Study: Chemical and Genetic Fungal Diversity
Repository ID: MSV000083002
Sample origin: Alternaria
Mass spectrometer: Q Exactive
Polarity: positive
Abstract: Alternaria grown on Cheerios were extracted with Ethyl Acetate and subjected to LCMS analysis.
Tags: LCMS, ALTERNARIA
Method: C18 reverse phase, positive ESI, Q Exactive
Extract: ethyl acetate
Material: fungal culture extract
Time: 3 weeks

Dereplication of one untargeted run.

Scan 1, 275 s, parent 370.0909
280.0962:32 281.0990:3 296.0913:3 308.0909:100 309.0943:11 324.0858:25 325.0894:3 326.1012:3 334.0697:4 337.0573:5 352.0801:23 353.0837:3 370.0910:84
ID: C19H16NO7+; most likely C19H15NO7 as [M+H]+. No structure assigned. Estimated probability 0.97.
Peaks:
- 280.0962 C17H14NO3+ (loss of C2H2O4)
- 308.0909 C18H14NO4+ (loss of CH2O3)
- 324.0858 C18H14NO5+ (loss of CH2O2)
- 352.0801 C19H14NO6+ (loss of H2O)
- 370.0910 C19H16NO7+ precursor

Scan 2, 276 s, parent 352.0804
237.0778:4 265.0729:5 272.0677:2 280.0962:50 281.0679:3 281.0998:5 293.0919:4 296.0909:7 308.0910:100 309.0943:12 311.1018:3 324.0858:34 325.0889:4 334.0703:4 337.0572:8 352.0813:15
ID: C19H14NO6+; most likely C19H13NO6 as [M+H]+. No structure assigned. Estimated probability 0.93.
Peaks:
- 280.0962 C17H14NO3+ (loss of C2O3)
- 296.0909 C17H14NO4+ (loss of C2O2)
- 308.0910 C18H14NO4+ (loss of CO2)
- 324.0858 C18H14NO5+ (loss of CO)
- 352.0813 C19H14NO6+ precursor

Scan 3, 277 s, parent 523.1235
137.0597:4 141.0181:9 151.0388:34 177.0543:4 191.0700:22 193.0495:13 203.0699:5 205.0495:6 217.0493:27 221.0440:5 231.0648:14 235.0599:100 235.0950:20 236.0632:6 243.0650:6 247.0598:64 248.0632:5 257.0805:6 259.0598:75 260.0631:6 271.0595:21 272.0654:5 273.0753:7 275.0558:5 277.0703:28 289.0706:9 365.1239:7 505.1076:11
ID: C27H23O11+; most likely C27H22O11 as [M+H]+. No structure assigned. Estimated probability 0.94.
Peaks:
- 137.0597 C8H9O2+
- 141.0181 C6H5O4+
- 151.0388 C8H7O3+
- 177.0543 C10H9O3+
- 191.0700 C11H11O3+
- 193.0495 C10H9O4+
- 203.0699 C12H11O3+
- 205.0495 C11H9O4+
- 217.0493 C12H9O4+
- 221.0440 C11H9O5+
- 231.0648 C13H11O4+
- 235.0599 C12H11O5+
- 243.0650 C14H11O4+
- 247.0598 C13H11O5+
- 257.0805 C15H13O4+
- 259.0598 C14H11O5+
- 271.0595 C15H11O5+
- 273.0753 C15H13O5+
- 277.0703 C14H13O6+
- 289.0706 C15H13O6+

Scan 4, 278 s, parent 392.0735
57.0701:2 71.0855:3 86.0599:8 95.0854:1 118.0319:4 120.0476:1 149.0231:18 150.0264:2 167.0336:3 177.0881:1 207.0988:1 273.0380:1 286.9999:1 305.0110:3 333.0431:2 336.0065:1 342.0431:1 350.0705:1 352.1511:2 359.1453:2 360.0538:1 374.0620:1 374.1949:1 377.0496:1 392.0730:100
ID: C19H15NNaO7+; most likely C19H15NO7 as [M+Na]+. No structure assigned. Another ion of the same compound would help confirm this. Estimated probability 0.91.
Peaks:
- 86.0599 C4H8NO+
- 149.0231 C8H5O3+
- 167.0336 C8H7O4+
- 273.0380 C14H9O6+ (loss of C5H6NNaO)
- 374.0620 C19H13NNaO6+ (loss of H2O)
- 392.0730 C19H15NNaO7+ precursor

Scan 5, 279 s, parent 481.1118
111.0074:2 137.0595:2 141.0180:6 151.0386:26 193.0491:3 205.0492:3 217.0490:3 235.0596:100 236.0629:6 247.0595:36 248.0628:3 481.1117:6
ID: Ion formula C25H21O10+; adduct and structure open. Estimated probability 0.98.
Peaks:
- 141.0180 C6H5O4+
- 151.0386 C8H7O3+
- 235.0596 C12H11O5+
- 247.0595 C13H11O5+
- 481.1117 C25H21O10+ precursor

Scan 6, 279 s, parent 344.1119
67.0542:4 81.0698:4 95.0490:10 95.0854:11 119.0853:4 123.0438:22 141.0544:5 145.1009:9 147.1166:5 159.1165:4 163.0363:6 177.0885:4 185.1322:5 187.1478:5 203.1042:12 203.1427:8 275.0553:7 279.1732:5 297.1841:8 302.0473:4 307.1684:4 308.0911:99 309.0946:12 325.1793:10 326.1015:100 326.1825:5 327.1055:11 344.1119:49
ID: C18H18NO6+; most likely C18H17NO6 as [M+H]+. No structure assigned. Estimated probability 0.82.
Peaks:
- 67.0542 C5H7+
- 81.0698 C6H9+
- 95.0490 C6H7O+
- 95.0854 C7H11+
- 119.0853 C9H11+
- 123.0438 C7H7O2+
- 141.0544 C7H9O3+
- 145.1009 C11H13+ (loss of C7H5NO6)
- 159.1165 C12H15+ (loss of C6H3NO6)
- 275.0553 C14H11O6+ (loss of C4H7N)
- 308.0911 C18H14NO4+ (loss of 2 H2O)
- 326.1015 C18H16NO5+ (loss of H2O)
- 344.1119 C18H18NO6+ precursor

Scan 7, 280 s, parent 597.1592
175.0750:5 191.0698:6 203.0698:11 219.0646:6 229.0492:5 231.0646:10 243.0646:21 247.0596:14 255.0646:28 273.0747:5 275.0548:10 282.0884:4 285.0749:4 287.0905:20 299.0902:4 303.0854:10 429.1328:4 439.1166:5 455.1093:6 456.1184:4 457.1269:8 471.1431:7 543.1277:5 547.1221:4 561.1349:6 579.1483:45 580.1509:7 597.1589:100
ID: Ion formula C30H29O13+; adduct and structure open. Estimated probability 0.93.
Peaks:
- 175.0750 C11H11O2+
- 191.0698 C11H11O3+
- 203.0698 C12H11O3+
- 219.0646 C12H11O4+
- 229.0492 C13H9O4+
- 231.0646 C13H11O4+
- 243.0646 C14H11O4+
- 247.0596 C13H11O5+
- 255.0646 C15H11O4+
- 273.0747 C15H13O5+
- 275.0548 C14H11O6+
- 285.0749 C16H13O5+
- 287.0905 C16H15O5+
- 299.0902 C17H15O5+
- 303.0854 C16H15O6+
- 429.1328 C26H21O6+ (loss of C4H8O7)
- 439.1166 C27H19O6+ (loss of C3H10O7)
- 457.1269 C27H21O7+ (loss of C3H8O6)
- 471.1431 C28H23O7+ (loss of C2H6O6)
- 543.1277 C30H23O10+ (loss of 3 H2O)
- 547.1221 C29H23O11+ (loss of CH6O2)
- 579.1483 C30H27O12+ (loss of H2O)
- 597.1589 C30H29O13+ precursor

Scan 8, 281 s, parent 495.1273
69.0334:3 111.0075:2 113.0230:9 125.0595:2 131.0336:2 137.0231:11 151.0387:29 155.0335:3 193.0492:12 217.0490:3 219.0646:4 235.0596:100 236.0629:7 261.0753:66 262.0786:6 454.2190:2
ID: Ion formula C26H23O10+; adduct and structure open. Likely class: Phenols. Estimated probability 0.99.
Peaks:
- 113.0230 C5H5O3+
- 137.0231 C7H5O3+
- 151.0387 C8H7O3+
- 193.0492 C10H9O4+
- 235.0596 C12H11O5+
- 261.0753 C14H13O5+

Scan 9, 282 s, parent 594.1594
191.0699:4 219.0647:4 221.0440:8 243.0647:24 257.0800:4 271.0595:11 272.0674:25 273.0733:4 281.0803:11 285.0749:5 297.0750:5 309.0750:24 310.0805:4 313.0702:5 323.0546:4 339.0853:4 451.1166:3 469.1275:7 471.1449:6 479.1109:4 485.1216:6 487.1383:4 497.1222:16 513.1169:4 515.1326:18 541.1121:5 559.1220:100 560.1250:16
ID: C30H28NO12+; most likely C30H24O12 as [M+NH4]+. No structure assigned. Estimated probability 0.97.
Ranked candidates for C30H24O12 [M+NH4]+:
- COc1cc(O)c2c(c1)C1=C(c3c(O)c(O)cc(C)c3-c3cc(OC)cc(O)c3C(=O)O)C(=O)C(O)=CC1(C)OC2=O 20%
- COc1cc(O)c2c(c1)C1=CC(=O)C3(O)Oc4c(O)cc(C)c(-c5cc(OC)cc(O)c5C(=O)O)c4C3C1(C)OC2=O (in silico) 3%
- none of these 77%
Peaks:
- 191.0699 C11H11O3+
- 219.0647 C12H11O4+
- 221.0440 C11H9O5+
- 243.0647 C14H11O4+
- 271.0595 C15H11O5+
- 272.0674 C15H12O5+•
- 281.0803 C17H13O4+
- 285.0749 C16H13O5+
- 297.0750 C17H13O5+
- 309.0750 C18H13O5+
- 313.0702 C17H13O6+
- 339.0853 C19H15O6+
- 469.1275 C28H21O7+ (loss of C2H7NO5)
- 485.1216 C28H21O8+ (loss of C2H7NO4)
- 497.1222 C29H21O8+ (loss of CH7NO4)
- 513.1169 C29H21O9+ (loss of CH7NO3)
- 515.1326 C29H23O9+ (loss of CH5NO3)
- 541.1121 C30H21O10+ (loss of 2 H2O + NH3)
- 559.1220 C30H23O11+ (loss of H2O + NH3)

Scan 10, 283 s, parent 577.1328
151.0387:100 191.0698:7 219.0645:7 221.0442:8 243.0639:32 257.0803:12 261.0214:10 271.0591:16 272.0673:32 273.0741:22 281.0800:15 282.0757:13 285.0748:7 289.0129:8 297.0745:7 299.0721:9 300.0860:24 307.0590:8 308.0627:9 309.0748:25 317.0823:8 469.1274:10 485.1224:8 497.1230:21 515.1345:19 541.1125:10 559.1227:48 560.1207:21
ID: C30H25O12+; most likely C30H24O12 as [M+H]+. No structure assigned. Estimated probability 0.94.
Peaks:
- 151.0387 C8H7O3+
- 191.0698 C11H11O3+
- 219.0645 C12H11O4+
- 221.0442 C11H9O5+
- 243.0639 C14H11O4+
- 257.0803 C15H13O4+
- 271.0591 C15H11O5+
- 272.0673 C15H12O5+•
- 281.0800 C17H13O4+
- 285.0748 C16H13O5+
- 297.0745 C17H13O5+
- 307.0590 C18H11O5+
- 309.0748 C18H13O5+
- 469.1274 C28H21O7+ (loss of C2H4O5)
- 485.1224 C28H21O8+ (loss of C2H4O4)
- 497.1230 C29H21O8+ (loss of CH4O4)
- 515.1345 C29H23O9+ (loss of CH2O3)
- 541.1125 C30H21O10+ (loss of 2 H2O)
- 559.1227 C30H23O11+ (loss of H2O)

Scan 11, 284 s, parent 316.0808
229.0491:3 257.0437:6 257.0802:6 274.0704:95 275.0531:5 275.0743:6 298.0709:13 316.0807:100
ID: Best ion formula, uncertain: C16H14NO6+. Estimated probability 0.66.
Peaks:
- 257.0437 C14H9O5+ (loss of C2H5NO)
- 257.0802 C15H13O4+ (loss of CHNO2)
- 274.0704 C14H12NO5+ (loss of C2H2O)
- 298.0709 C16H12NO5+ (loss of H2O)
- 316.0807 C16H14NO6+ precursor

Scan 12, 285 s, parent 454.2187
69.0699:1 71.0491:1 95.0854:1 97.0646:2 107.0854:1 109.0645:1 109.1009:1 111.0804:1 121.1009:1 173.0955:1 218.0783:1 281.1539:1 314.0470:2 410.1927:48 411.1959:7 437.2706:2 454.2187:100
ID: C24H33NNaO6+; most likely C24H33NO6 as [M+Na]+. No structure assigned. Estimated probability 0.97.
Peaks:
- 410.1927 C22H29NNaO5+ (loss of C2H4O)
- 454.2187 C24H33NNaO6+ precursor

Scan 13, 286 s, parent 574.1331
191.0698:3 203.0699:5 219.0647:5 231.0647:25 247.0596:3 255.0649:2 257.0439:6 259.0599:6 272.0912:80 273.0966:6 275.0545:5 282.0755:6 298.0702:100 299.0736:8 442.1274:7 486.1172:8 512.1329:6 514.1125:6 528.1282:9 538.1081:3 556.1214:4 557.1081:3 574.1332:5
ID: Ion formula C30H24NO11+; adduct and structure open. Estimated probability 1.00.
Peaks:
- 203.0699 C12H11O3+
- 219.0647 C12H11O4+
- 231.0647 C13H11O4+
- 257.0439 C14H9O5+
- 259.0599 C14H11O5+
- 272.0912 C15H14NO4+
- 275.0545 C14H11O6+
- 282.0755 C16H12NO4+
- 298.0702 C16H12NO5+
- 442.1274 C26H20NO6+ (loss of C4H4O5)
- 486.1172 C27H20NO8+ (loss of C3H4O3)
- 512.1329 C29H22NO8+ (loss of CH2O3)
- 514.1125 C28H20NO9+ (loss of C2H4O2)
- 528.1282 C29H22NO9+ (loss of CH2O2)
- 574.1332 C30H24NO11+ precursor

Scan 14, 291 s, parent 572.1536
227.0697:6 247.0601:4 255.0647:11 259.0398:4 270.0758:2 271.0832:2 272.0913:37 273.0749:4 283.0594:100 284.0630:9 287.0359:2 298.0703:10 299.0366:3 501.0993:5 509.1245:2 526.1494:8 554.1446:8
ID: Formula only (level 4): C24H23ClFN9O5, [M+H]+.
Peaks:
- 501.0993 C24H15ClFN8O2+ (loss of H9NO3)
- 526.1494 C23H22ClFN9O3+ (loss of CH2O2)
- 554.1446 C24H22ClFN9O4+ (loss of H2O)

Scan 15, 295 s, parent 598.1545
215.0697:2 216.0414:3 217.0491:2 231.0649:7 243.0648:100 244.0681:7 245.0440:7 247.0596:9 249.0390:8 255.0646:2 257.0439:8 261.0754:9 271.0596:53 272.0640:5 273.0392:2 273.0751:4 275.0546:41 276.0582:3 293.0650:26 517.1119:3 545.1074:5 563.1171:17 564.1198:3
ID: C29H28NO13+; most likely C29H24O13 as [M+NH4]+. No structure assigned. Estimated probability 0.97.
Peaks:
- 231.0649 C13H11O4+
- 243.0648 C14H11O4+
- 245.0440 C13H9O5+
- 247.0596 C13H11O5+
- 249.0390 C12H9O6+
- 257.0439 C14H9O5+
- 261.0754 C14H13O5+
- 271.0596 C15H11O5+
- 275.0546 C14H11O6+
- 293.0650 C14H13O7+
- 545.1074 C29H21O11+ (loss of 2 H2O + NH3)
- 563.1171 C29H23O12+ (loss of H2O + NH3)

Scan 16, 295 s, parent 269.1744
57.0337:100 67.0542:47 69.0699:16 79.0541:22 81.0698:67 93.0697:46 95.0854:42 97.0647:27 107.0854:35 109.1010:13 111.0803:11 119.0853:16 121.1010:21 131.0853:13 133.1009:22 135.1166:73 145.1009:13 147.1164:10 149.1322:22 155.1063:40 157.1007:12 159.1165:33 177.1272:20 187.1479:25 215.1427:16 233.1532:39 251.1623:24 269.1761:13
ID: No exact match. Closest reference: FA 18:2;O3 ([M+H-H2O]+ 311.2217), shifted by -42.0470 (-C3H6). Ion formula C15H25O4+. Treat the relationship as a lead only.
Peaks:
- 67.0542 C5H7+
- 69.0699 C5H9+
- 79.0541 C6H7+ (loss of C9H18O4)
- 81.0698 C6H9+ (loss of C9H16O4)
- 93.0697 C7H9+ (loss of C8H16O4)
- 95.0854 C7H11+ (loss of C8H14O4)
- 97.0647 C6H9O+ (loss of C9H16O3)
- 107.0854 C8H11+ (loss of C7H14O4)
- 109.1010 C8H13+ (loss of C7H12O4)
- 111.0803 C7H11O+ (loss of C8H14O3)
- 119.0853 C9H11+ (loss of C6H14O4)
- 121.1010 C9H13+ (loss of C6H12O4)
- 131.0853 C10H11+ (loss of C5H14O4)
- 133.1009 C10H13+ (loss of C5H12O4)
- 135.1166 C10H15+ (loss of C5H10O4)
- 145.1009 C11H13+ (loss of C4H12O4)
- 147.1164 C11H15+ (loss of C4H10O4)
- 149.1322 C11H17+ (loss of C4H8O4)
- 159.1165 C12H15+ (loss of C3H10O4)
- 177.1272 C12H17O+ (loss of C3H8O3)
- 187.1479 C14H19+ (loss of CH6O4)
- 215.1427 C15H19O+ (loss of 3 H2O)
- 233.1532 C15H21O2+ (loss of 2 H2O)
- 269.1761 C15H25O4+ precursor

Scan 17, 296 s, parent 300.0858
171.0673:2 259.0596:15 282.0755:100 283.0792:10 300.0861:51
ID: Ion formula C16H14NO5+; adduct and structure open. Estimated probability 0.99.
Peaks:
- 259.0596 C14H11O5+ (loss of C2H3N)
- 282.0755 C16H12NO4+ (loss of H2O)
- 300.0861 C16H14NO5+ precursor

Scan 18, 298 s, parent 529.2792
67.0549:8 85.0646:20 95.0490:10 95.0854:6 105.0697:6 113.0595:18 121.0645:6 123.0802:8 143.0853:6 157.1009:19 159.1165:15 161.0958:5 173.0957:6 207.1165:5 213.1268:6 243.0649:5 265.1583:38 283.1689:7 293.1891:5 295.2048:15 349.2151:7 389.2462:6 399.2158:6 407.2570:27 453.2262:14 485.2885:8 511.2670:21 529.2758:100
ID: Ion formula C30H41O8+; adduct and structure open. Estimated probability 0.97.
Peaks:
- 67.0549 C5H7+
- 85.0646 C5H9O+
- 95.0490 C6H7O+
- 95.0854 C7H11+
- 105.0697 C8H9+
- 113.0595 C6H9O2+
- 121.0645 C8H9O+
- 123.0802 C8H11O+
- 143.0853 C11H11+
- 157.1009 C12H13+
- 159.1165 C12H15+
- 161.0958 C11H13O+
- 173.0957 C12H13O+
- 207.1165 C16H15+
- 213.1268 C15H17O+
- 243.0649 C14H11O4+
- 265.1583 C19H21O+
- 283.1689 C19H23O2+
- 293.1891 C21H25O+
- 295.2048 C21H27O+
- 349.2151 C24H29O2+ (loss of C6H12O6)
- 389.2462 C27H33O2+ (loss of C3H8O6)
- 399.2158 C24H31O5+ (loss of C6H10O3)
- 407.2570 C27H35O3+ (loss of C3H6O5)
- 453.2262 C27H33O6+ (loss of C3H8O2)
- 485.2885 C29H41O6+ (loss of CO2)
- 511.2670 C30H39O7+ (loss of H2O)
- 529.2758 C30H41O8+ precursor

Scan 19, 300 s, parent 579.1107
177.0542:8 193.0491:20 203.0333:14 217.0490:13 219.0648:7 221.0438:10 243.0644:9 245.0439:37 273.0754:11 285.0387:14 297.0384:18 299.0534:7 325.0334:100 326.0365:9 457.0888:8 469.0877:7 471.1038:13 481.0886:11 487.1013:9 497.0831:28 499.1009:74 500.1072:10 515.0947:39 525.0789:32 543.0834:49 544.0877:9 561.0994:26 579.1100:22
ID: C29H23O13+; most likely C29H22O13 as [M+H]+. No structure assigned. Estimated probability 0.99.
Peaks:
- 177.0542 C10H9O3+
- 193.0491 C10H9O4+
- 203.0333 C11H7O4+
- 217.0490 C12H9O4+
- 219.0648 C12H11O4+
- 221.0438 C11H9O5+
- 243.0644 C14H11O4+
- 245.0439 C13H9O5+
- 273.0754 C15H13O5+
- 285.0387 C15H9O6+
- 297.0384 C16H9O6+
- 325.0334 C17H9O7+
- 487.1013 C27H19O9+ (loss of C2H4O4)
- 499.1009 C28H19O9+ (loss of CH4O4)
- 515.0947 C28H19O10+ (loss of CH2O2 + H2O)
- 525.0789 C29H17O10+ (loss of 3 H2O)
- 579.1100 C29H23O13+ precursor

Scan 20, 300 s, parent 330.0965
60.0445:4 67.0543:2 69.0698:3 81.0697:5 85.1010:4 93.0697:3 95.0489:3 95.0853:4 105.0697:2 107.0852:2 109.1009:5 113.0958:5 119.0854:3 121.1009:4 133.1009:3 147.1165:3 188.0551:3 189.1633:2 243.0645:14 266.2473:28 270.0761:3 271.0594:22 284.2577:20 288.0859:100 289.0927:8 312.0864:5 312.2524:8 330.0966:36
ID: C17H16NO6+; most likely C17H15NO6 as [M+H]+. No structure assigned. Estimated probability 0.86.
Peaks:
- 81.0697 C6H9+
- 95.0853 C7H11+
- 243.0645 C14H11O4+ (loss of C3H5NO2)
- 271.0594 C15H11O5+ (loss of C2H5NO)
- 288.0859 C15H14NO5+ (loss of C2H2O)
- 312.0864 C17H14NO5+ (loss of H2O)
- 330.0966 C17H16NO6+ precursor

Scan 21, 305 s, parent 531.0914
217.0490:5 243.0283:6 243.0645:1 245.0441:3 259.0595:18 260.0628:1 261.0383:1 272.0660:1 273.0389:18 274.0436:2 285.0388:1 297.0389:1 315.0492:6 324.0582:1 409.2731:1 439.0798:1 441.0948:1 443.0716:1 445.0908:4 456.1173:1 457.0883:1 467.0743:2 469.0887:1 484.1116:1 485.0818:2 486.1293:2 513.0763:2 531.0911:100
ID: C28H19O11+; most likely C28H18O11 as [M+H]+. No structure assigned. Estimated probability 0.98.
Ranked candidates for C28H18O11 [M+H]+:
- dialtenuisol, COc1cc(O)c2c(=O)oc3c(-c4c(O)cc5c(c4O)c(=O)oc4cc(O)cc(C)c45)c(O)c(O)cc3c2c1 16%
- none of these 84%
Peaks:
- 217.0490 C12H9O4+
- 243.0283 C13H7O5+
- 243.0645 C14H11O4+
- 245.0441 C13H9O5+
- 259.0595 C14H11O5+
- 273.0389 C14H9O6+
- 285.0388 C15H9O6+
- 297.0389 C16H9O6+
- 315.0492 C16H11O7+
- 441.0948 C26H17O7+ (loss of C2H2O4)
- 445.0908 C25H17O8+ (loss of C3H2O3)
- 467.0743 C27H15O8+ (loss of CH2O2 + H2O)
- 531.0911 C28H19O11+ precursor

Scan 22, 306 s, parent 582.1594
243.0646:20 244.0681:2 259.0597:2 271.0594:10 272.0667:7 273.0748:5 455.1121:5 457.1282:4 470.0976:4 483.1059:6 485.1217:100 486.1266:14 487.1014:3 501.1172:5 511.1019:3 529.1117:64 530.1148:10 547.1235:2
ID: C29H28NO12+; most likely C29H24O12 as [M+NH4]+. No structure assigned. Estimated probability 0.98.
Peaks:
- 243.0646 C14H11O4+
- 271.0594 C15H11O5+
- 273.0748 C15H13O5+
- 455.1121 C27H19O7+ (loss of C2H9NO5)
- 483.1059 C28H19O8+ (loss of CH9NO4)
- 485.1217 C28H21O8+ (loss of CH7NO4)
- 501.1172 C28H21O9+ (loss of CH7NO3)
- 529.1117 C29H21O10+ (loss of 2 H2O + NH3)
